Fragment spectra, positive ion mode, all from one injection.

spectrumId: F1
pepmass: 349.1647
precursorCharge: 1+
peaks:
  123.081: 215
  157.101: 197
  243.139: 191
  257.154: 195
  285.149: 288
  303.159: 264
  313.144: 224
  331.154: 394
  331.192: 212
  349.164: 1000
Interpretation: Ion formula C19H25O6+; adduct and structure open. Confidence 1.00. It comes off at 6.0 min.
Fragment ions: 349.164 C19H25O6+ precursor; 331.154 C19H23O5+ loss of H2O; 313.144 C19H21O4+ loss of 2 H2O; 303.159 C18H23O4+ loss of CH2O2; 285.149 C18H21O3+ loss of CH2O2 + H2O; 257.154 C17H21O2+ loss of C2H4O4; 243.139 C16H19O2+ loss of C3H6O4; 157.101 C12H13+ loss of C7H12O6; 123.081 C8H11O+

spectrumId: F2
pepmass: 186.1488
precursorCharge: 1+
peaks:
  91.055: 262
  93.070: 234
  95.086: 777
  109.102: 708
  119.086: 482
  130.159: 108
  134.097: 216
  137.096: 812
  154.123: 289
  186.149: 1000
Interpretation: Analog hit: gabapentin | NCC1(CC(=O)O)CCCCC1 | [M+H]+ | delta +14.0157 | +CH2. Formula C10H19NO2, [M+H]+. The scaffold is a hypothesis. It comes off at 5.8 min.
Fragment ions: 186.149 C10H20NO2+ precursor; 154.123 C9H16NO+ loss of CH4O; 137.096 C9H13O+ loss of CH7NO; 119.086 C9H11+ loss of CH9NO2; 109.102 C8H13+ loss of C2H7NO2; 95.086 C7H11+ loss of C3H9NO2; 93.070 C7H9+ loss of C3H11NO2; 91.055 C7H7+ loss of C3H13NO2

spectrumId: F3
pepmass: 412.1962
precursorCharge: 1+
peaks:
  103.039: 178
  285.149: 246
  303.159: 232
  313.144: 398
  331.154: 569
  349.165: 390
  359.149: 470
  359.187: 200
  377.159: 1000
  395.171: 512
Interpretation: Likely formula C20H26O8 ([M+NH4]+, ion C20H30NO8+). Confidence 0.97. It comes off at 5.9 min.
Fragment ions: 395.171 C20H27O8+ loss of NH3; 377.159 C20H25O7+ loss of H2O + NH3; 359.149 C20H23O6+ loss of 2 H2O + NH3; 349.165 C19H25O6+ loss of CH5NO2; 331.154 C19H23O5+ loss of CH7NO3; 313.144 C19H21O4+ loss of CH9NO4; 303.159 C18H23O4+ loss of C2H7NO4; 285.149 C18H21O3+ loss of C2H9NO5; 103.039 C4H7O3+

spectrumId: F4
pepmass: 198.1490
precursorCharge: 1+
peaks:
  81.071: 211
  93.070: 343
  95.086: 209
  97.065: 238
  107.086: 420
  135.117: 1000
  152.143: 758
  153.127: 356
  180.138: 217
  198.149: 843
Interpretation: Ion formula C11H20NO2+; adduct and structure open. Confidence 1.00. It comes off at 5.8 min.
Fragment ions: 198.149 C11H20NO2+ precursor; 180.138 C11H18NO+ loss of H2O; 153.127 C10H17O+ loss of CH3NO; 152.143 C10H18N+ loss of CH2O2; 135.117 C10H15+ loss of CH5NO2; 107.086 C8H11+ loss of C3H9NO2; 97.065 C6H9O+ loss of C5H11NO; 95.086 C7H11+ loss of C4H9NO2; 93.070 C7H9+ loss of C4H11NO2; 81.071 C6H9+ loss of C5H11NO2

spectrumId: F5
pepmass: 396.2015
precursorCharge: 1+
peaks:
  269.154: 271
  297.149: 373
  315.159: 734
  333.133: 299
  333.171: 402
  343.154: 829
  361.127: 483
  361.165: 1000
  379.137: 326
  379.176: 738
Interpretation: Likely formula C20H26O7 ([M+NH4]+, ion C20H30NO7+). Confidence 0.97. It comes off at 5.9 min.
Fragment ions: 379.176 C20H27O7+ loss of NH3; 361.165 C20H25O6+ loss of H2O + NH3; 343.154 C20H23O5+ loss of 2 H2O + NH3; 333.171 C19H25O5+ loss of CH5NO2; 315.159 C19H23O4+ loss of CH7NO3; 297.149 C19H21O3+ loss of CH9NO4; 269.154 C18H21O2+ loss of C2H9NO5

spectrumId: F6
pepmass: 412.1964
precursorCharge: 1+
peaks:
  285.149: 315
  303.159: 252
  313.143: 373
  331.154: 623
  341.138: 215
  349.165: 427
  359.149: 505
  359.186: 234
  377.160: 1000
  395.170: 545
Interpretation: Likely formula C20H26O8 ([M+NH4]+, ion C20H30NO8+). Confidence 0.97. It comes off at 5.8 min.
Fragment ions: 395.170 C20H27O8+ loss of NH3; 377.160 C20H25O7+ loss of H2O + NH3; 359.149 C20H23O6+ loss of 2 H2O + NH3; 349.165 C19H25O6+ loss of CH5NO2; 341.138 C20H21O5+ loss of H9NO3; 331.154 C19H23O5+ loss of CH7NO3; 313.143 C19H21O4+ loss of CH9NO4; 303.159 C18H23O4+ loss of C2H7NO4; 285.149 C18H21O3+ loss of C2H9NO5

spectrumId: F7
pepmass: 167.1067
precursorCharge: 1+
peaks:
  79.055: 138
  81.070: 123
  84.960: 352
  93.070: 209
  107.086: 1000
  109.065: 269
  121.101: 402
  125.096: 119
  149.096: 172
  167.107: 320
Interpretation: Ion formula C10H15O2+; adduct and structure open. Confidence 1.00. It comes off at 6.0 min.
Fragment ions: 167.107 C10H15O2+ precursor; 149.096 C10H13O+ loss of H2O; 125.096 C8H13O+ loss of C2H2O; 121.101 C9H13+ loss of CH2O2; 109.065 C7H9O+ loss of C3H6O; 107.086 C8H11+ loss of C2H4O2; 93.070 C7H9+ loss of C3H6O2; 81.070 C6H9+ loss of C4H6O2; 79.055 C6H7+ loss of C4H8O2

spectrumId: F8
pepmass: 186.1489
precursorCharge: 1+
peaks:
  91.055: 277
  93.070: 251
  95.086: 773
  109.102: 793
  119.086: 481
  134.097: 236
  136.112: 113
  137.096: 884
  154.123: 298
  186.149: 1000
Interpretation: Ion formula C10H20NO2+; adduct and structure open. Confidence 1.00. It comes off at 5.9 min.
Fragment ions: 186.149 C10H20NO2+ precursor; 154.123 C9H16NO+ loss of CH4O; 137.096 C9H13O+ loss of CH7NO; 136.112 C9H14N+ loss of CH6O2; 134.097 C9H12N+ loss of CH8O2; 119.086 C9H11+ loss of CH9NO2; 109.102 C8H13+ loss of C2H7NO2; 95.086 C7H11+ loss of C3H9NO2; 93.070 C7H9+ loss of C3H11NO2; 91.055 C7H7+ loss of C3H13NO2

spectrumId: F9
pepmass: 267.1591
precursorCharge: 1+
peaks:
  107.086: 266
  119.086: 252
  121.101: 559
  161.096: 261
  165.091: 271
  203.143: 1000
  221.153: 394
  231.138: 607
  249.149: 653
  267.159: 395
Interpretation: Level 3: related to the [M+H]+ ion of parthenolide, C=C1C(=O)OC2C1CCC(C)=CCCC1(C)OC21, with +H2O (+18.0106 Da). That gives C15H23O4+. Likely change: water added: a hydrated form, or a less dehydrated ion of the same compound. The link is tentative. It comes off at 5.5 min.
Fragment ions: 267.159 C15H23O4+ precursor; 249.149 C15H21O3+ loss of H2O; 231.138 C15H19O2+ loss of 2 H2O; 221.153 C14H21O2+ loss of CH2O2; 203.143 C14H19O+ loss of CH2O2 + H2O; 165.091 C10H13O2+ loss of C5H10O2; 161.096 C11H13O+ loss of C4H10O3; 121.101 C9H13+ loss of C6H10O4; 119.086 C9H11+ loss of C6H12O4; 107.086 C8H11+ loss of C7H12O4

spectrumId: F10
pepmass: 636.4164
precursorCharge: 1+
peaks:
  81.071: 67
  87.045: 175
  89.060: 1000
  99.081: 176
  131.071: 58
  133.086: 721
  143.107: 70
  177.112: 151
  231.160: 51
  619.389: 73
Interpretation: Likely formula C28H58O14 ([M+NH4]+, ion C28H62NO14+). Confidence 0.98. It comes off at 5.6 min.
Fragment ions: 231.160 C12H23O4+; 177.112 C8H17O4+; 143.107 C8H15O2+; 133.086 C6H13O3+; 131.071 C6H11O3+; 99.081 C6H11O+; 89.060 C4H9O2+; 87.045 C4H7O2+; 81.071 C6H9+

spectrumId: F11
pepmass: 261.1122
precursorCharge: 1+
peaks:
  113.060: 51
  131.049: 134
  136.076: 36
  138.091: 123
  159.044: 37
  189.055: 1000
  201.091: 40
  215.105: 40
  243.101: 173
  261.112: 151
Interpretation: Ion formula C15H17O4+; adduct and structure open. Confidence 1.00. It comes off at 5.7 min.
Structure candidates, most likely first: Meranzin, COc1ccc2ccc(=O)oc2c1CC(O)C(C)(C)O as [M+H-H2O]+ 0.30; Isomeranzin, COc1ccc2ccc(=O)oc2c1CC(=O)C(C)C as [M+H]+ 0.16; Meranzin, COc1ccc2ccc(=O)oc2c1CC1OC1(C)C as [M+H]+ 0.14; other 0.40
Fragment ions: 261.112 C15H17O4+ precursor; 201.091 C13H13O2+ loss of C2H4O2; 189.055 C11H9O3+ loss of C4H8O; 131.049 C9H7O+ loss of C6H10O3; 113.060 C6H9O2+ loss of C9H8O2

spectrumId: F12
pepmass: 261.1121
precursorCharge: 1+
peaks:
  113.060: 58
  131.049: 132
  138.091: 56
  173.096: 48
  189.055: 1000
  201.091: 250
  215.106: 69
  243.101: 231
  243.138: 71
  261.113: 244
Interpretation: Ion formula C15H17O4+; adduct and structure open. Likely class: Coumarins and derivatives. Confidence 1.00. It comes off at 5.8 min.
Fragment ions: 261.113 C15H17O4+ precursor; 215.106 C14H15O2+ loss of CH2O2; 201.091 C13H13O2+ loss of C2H4O2; 189.055 C11H9O3+ loss of C4H8O; 173.096 C12H13O+ loss of C3H4O3; 131.049 C9H7O+ loss of C6H10O3; 113.060 C6H9O2+ loss of C9H8O2

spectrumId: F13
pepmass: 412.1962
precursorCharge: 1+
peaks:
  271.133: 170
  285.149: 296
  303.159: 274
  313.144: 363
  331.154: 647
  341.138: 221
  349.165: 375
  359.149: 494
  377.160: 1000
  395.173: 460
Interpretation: Likely formula C20H26O8 ([M+NH4]+, ion C20H30NO8+). Confidence 0.98. It comes off at 5.7 min.
Fragment ions: 395.173 C20H27O8+ loss of NH3; 377.160 C20H25O7+ loss of H2O + NH3; 359.149 C20H23O6+ loss of 2 H2O + NH3; 349.165 C19H25O6+ loss of CH5NO2; 341.138 C20H21O5+ loss of H9NO3; 331.154 C19H23O5+ loss of CH7NO3; 313.144 C19H21O4+ loss of CH9NO4; 303.159 C18H23O4+ loss of C2H7NO4; 285.149 C18H21O3+ loss of C2H9NO5; 271.133 C17H19O3+ loss of C3H11NO5

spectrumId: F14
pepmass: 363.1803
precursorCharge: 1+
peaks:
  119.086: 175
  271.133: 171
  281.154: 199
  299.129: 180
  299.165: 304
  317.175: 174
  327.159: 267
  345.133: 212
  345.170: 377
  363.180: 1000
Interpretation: Likely formula C20H26O6 ([M+H]+, ion C20H27O6+). Confidence 0.85. It comes off at 5.9 min.
Fragment ions: 363.180 C20H27O6+ precursor; 345.170 C20H25O5+ loss of H2O; 327.159 C20H23O4+ loss of 2 H2O; 317.175 C19H25O4+ loss of CH2O2; 299.165 C19H23O3+ loss of CH2O2 + H2O; 299.129 C18H19O4+ loss of C2H8O2; 281.154 C19H21O2+ loss of CH6O4; 271.133 C17H19O3+ loss of C3H8O3; 119.086 C9H11+

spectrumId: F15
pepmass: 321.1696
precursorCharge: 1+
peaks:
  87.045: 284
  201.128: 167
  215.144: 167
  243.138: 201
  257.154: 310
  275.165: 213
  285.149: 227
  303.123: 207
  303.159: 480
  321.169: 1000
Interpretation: Ion formula C18H25O5+; adduct and structure open. Confidence 1.00. It comes off at 6.1 min.
Fragment ions: 321.169 C18H25O5+ precursor; 303.159 C18H23O4+ loss of H2O; 285.149 C18H21O3+ loss of 2 H2O; 275.165 C17H23O3+ loss of CH2O2; 257.154 C17H21O2+ loss of CH2O2 + H2O; 243.138 C16H19O2+ loss of C2H6O3; 215.144 C15H19O+ loss of C3H6O4; 201.128 C14H17O+ loss of C4H8O4; 87.045 C4H7O2+

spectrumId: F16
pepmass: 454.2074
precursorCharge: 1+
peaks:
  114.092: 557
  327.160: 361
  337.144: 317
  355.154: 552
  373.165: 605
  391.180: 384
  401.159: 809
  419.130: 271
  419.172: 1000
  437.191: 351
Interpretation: Ion formula C22H32NO9+; adduct and structure open. Confidence 0.98. It comes off at 5.6 min.
Fragment ions: 419.172 C22H27O8+ loss of H2O + NH3; 373.165 C21H25O6+ loss of CH7NO3; 355.154 C21H23O5+ loss of CH9NO4; 337.144 C21H21O4+ loss of CH11NO5; 327.160 C20H23O4+ loss of C2H9NO5

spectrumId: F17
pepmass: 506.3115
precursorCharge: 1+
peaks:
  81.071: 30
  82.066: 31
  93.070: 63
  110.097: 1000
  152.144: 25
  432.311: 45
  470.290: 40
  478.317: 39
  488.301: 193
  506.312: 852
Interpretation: Best ion formula, uncertain: C28H44NO7+. Confidence 0.86. It comes off at 6.0 min.
Fragment ions: 506.312 C28H44NO7+ precursor; 488.301 C28H42NO6+ loss of H2O; 432.311 C26H42NO4+ loss of C2H2O3; 110.097 C7H12N+; 93.070 C7H9+

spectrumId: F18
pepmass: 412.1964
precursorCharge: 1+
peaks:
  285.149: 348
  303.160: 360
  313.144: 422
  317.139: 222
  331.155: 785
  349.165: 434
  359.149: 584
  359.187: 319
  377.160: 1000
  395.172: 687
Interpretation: Likely formula C20H26O8 ([M+NH4]+, ion C20H30NO8+). Confidence 0.96. It comes off at 6.0 min.
Fragment ions: 395.172 C20H27O8+ loss of NH3; 377.160 C20H25O7+ loss of H2O + NH3; 359.149 C20H23O6+ loss of 2 H2O + NH3; 349.165 C19H25O6+ loss of CH5NO2; 331.155 C19H23O5+ loss of CH7NO3; 317.139 C18H21O5+ loss of C2H9NO3; 313.144 C19H21O4+ loss of CH9NO4; 303.160 C18H23O4+ loss of C2H7NO4; 285.149 C18H21O3+ loss of C2H9NO5

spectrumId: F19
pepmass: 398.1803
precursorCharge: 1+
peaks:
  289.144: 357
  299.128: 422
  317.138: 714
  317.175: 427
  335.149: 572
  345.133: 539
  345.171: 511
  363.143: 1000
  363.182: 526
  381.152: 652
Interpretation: Likely formula C19H24O8 ([M+NH4]+, ion C19H28NO8+). Confidence 0.96. It comes off at 5.6 min.
Fragment ions: 363.143 C19H23O7+ loss of H2O + NH3; 345.133 C19H21O6+ loss of 2 H2O + NH3; 335.149 C18H23O6+ loss of CH5NO2; 317.138 C18H21O5+ loss of CH7NO3; 299.128 C18H19O4+ loss of CH9NO4; 289.144 C17H21O4+ loss of C2H7NO4

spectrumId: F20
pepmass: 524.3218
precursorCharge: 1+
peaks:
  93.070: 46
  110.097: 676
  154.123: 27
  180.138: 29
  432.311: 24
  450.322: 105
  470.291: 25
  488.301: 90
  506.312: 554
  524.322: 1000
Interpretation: Ion formula C28H46NO8+; adduct and structure open. Confidence 0.99. It comes off at 5.6 min.
Fragment ions: 524.322 C28H46NO8+ precursor; 506.312 C28H44NO7+ loss of H2O; 488.301 C28H42NO6+ loss of 2 H2O; 450.322 C26H44NO5+ loss of C2H2O3; 180.138 C11H18NO+; 154.123 C9H16NO+; 110.097 C7H12N+; 93.070 C7H9+

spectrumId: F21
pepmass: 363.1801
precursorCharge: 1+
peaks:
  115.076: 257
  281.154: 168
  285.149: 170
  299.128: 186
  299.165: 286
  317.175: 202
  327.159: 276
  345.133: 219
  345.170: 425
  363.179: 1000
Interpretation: Likely formula C20H26O6 ([M+H]+, ion C20H27O6+). Confidence 0.83. It comes off at 6.0 min.
Fragment ions: 363.179 C20H27O6+ precursor; 345.170 C20H25O5+ loss of H2O; 327.159 C20H23O4+ loss of 2 H2O; 317.175 C19H25O4+ loss of CH2O2; 299.165 C19H23O3+ loss of CH2O2 + H2O; 299.128 C18H19O4+ loss of C2H8O2; 285.149 C18H21O3+ loss of C2H6O3; 281.154 C19H21O2+ loss of CH6O4; 115.076 C6H11O2+

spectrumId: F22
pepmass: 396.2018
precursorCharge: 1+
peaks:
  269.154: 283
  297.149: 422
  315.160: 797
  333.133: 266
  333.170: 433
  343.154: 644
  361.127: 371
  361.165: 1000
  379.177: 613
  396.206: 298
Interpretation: Likely formula C20H26O7 ([M+NH4]+, ion C20H30NO7+). Confidence 0.97. It comes off at 6.0 min.
Fragment ions: 396.206 C20H30NO7+ precursor; 379.177 C20H27O7+ loss of NH3; 361.165 C20H25O6+ loss of H2O + NH3; 343.154 C20H23O5+ loss of 2 H2O + NH3; 333.170 C19H25O5+ loss of CH5NO2; 333.133 C18H21O6+ loss of C2H9NO; 315.160 C19H23O4+ loss of CH7NO3; 297.149 C19H21O3+ loss of CH9NO4; 269.154 C18H21O2+ loss of C2H9NO5

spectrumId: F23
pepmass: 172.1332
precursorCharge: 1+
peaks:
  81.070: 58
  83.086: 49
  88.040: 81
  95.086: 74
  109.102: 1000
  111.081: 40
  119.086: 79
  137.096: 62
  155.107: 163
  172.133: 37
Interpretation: Ion formula C9H18NO2+; adduct and structure open. Confidence 1.00. It comes off at 5.9 min.
Fragment ions: 172.133 C9H18NO2+ precursor; 155.107 C9H15O2+ loss of NH3; 137.096 C9H13O+ loss of H2O + NH3; 119.086 C9H11+ loss of 2 H2O + NH3; 111.081 C7H11O+ loss of C2H7NO; 109.102 C8H13+ loss of CH5NO2; 95.086 C7H11+ loss of C2H7NO2; 83.086 C6H11+ loss of C3H7NO2; 81.070 C6H9+ loss of C3H9NO2

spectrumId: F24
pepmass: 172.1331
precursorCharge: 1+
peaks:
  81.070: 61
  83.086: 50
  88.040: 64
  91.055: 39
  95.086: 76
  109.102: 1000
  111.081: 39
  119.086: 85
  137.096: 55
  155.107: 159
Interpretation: Ion formula C9H18NO2+; adduct and structure open. Confidence 1.00. It comes off at 5.8 min.
Fragment ions: 155.107 C9H15O2+ loss of NH3; 137.096 C9H13O+ loss of H2O + NH3; 119.086 C9H11+ loss of 2 H2O + NH3; 109.102 C8H13+ loss of CH5NO2; 95.086 C7H11+ loss of C2H7NO2; 83.086 C6H11+ loss of C3H7NO2; 81.070 C6H9+ loss of C3H9NO2

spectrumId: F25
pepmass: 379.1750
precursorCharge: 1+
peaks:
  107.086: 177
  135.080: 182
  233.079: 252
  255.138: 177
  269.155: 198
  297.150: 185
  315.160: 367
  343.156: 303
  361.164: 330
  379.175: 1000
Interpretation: Likely formula C20H26O7 ([M+H]+, ion C20H27O7+). Confidence 0.95. It comes off at 5.9 min.
Fragment ions: 379.175 C20H27O7+ precursor; 343.156 C20H23O5+ loss of 2 H2O; 315.160 C19H23O4+ loss of CH2O2 + H2O; 297.150 C19H21O3+ loss of CH6O4; 269.155 C18H21O2+ loss of C2H6O5; 255.138 C17H19O2+ loss of C3H8O5; 135.080 C9H11O+; 107.086 C8H11+

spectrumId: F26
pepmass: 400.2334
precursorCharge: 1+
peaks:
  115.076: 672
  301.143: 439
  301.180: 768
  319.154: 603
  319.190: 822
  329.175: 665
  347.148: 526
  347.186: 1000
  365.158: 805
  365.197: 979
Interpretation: Ion formula C20H34NO7+; adduct and structure open. Confidence 0.95. It comes off at 6.0 min.
Fragment ions: 365.197 C20H29O6+ loss of H2O + NH3; 347.186 C20H27O5+ loss of 2 H2O + NH3; 329.175 C20H25O4+ loss of H9NO3; 319.190 C19H27O4+ loss of CH7NO3; 301.180 C19H25O3+ loss of CH9NO4; 301.143 C18H21O4+ loss of C2H13NO3; 115.076 C6H11O2+

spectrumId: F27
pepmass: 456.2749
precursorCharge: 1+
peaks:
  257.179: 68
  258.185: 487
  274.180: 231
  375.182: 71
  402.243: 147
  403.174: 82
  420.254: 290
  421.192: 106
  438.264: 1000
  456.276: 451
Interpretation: Ion formula C27H38NO5+; adduct and structure open. Confidence 0.91. It comes off at 6.1 min.
Fragment ions: 456.276 C27H38NO5+ precursor; 438.264 C27H36NO4+ loss of H2O; 420.254 C27H34NO3+ loss of 2 H2O; 402.243 C27H32NO2+ loss of 3 H2O; 274.180 C17H24NO2+ loss of C10H14O3; 258.185 C17H24NO+ loss of C10H14O4

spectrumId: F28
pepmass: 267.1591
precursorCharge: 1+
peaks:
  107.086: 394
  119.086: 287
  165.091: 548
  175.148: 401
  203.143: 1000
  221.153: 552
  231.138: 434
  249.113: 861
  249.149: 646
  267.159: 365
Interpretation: Ion formula C15H23O4+; adduct and structure open. Confidence 1.00. It comes off at 5.9 min.
Fragment ions: 267.159 C15H23O4+ precursor; 249.149 C15H21O3+ loss of H2O; 231.138 C15H19O2+ loss of 2 H2O; 203.143 C14H19O+ loss of CH2O2 + H2O; 175.148 C13H19+ loss of C2H4O4; 165.091 C10H13O2+ loss of C5H10O2; 119.086 C9H11+ loss of C6H12O4; 107.086 C8H11+ loss of C7H12O4

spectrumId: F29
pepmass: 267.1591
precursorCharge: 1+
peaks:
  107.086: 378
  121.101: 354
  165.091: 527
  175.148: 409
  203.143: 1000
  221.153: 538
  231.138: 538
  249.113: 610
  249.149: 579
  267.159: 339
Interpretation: Ion formula C15H23O4+; adduct and structure open. Likely class: Prenol lipids. Confidence 1.00. It comes off at 5.7 min.
Fragment ions: 267.159 C15H23O4+ precursor; 249.149 C15H21O3+ loss of H2O; 231.138 C15H19O2+ loss of 2 H2O; 221.153 C14H21O2+ loss of CH2O2; 203.143 C14H19O+ loss of CH2O2 + H2O; 175.148 C13H19+ loss of C2H4O4; 165.091 C10H13O2+ loss of C5H10O2; 121.101 C9H13+ loss of C6H10O4; 107.086 C8H11+ loss of C7H12O4

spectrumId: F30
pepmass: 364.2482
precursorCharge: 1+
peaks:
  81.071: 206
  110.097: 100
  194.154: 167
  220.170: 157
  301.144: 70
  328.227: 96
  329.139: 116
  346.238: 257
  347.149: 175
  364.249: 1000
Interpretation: Ion formula C21H34NO4+; adduct and structure open. Confidence 0.99. It comes off at 5.9 min.
Fragment ions: 364.249 C21H34NO4+ precursor; 346.238 C21H32NO3+ loss of H2O; 328.227 C21H30NO2+ loss of 2 H2O; 220.170 C14H22NO+ loss of C7H12O3; 194.154 C12H20NO+ loss of C9H14O3; 110.097 C7H12N+; 81.071 C6H9+

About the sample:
Source given for the study: environmental samples
Acquired on: Q Exactive
Preparation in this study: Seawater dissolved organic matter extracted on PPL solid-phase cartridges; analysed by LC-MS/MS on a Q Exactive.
Sample: material: seawater dissolved organic matter (PPL extract); extract: PPL solid phase extraction; setting: coastal survey (SMART)
Study: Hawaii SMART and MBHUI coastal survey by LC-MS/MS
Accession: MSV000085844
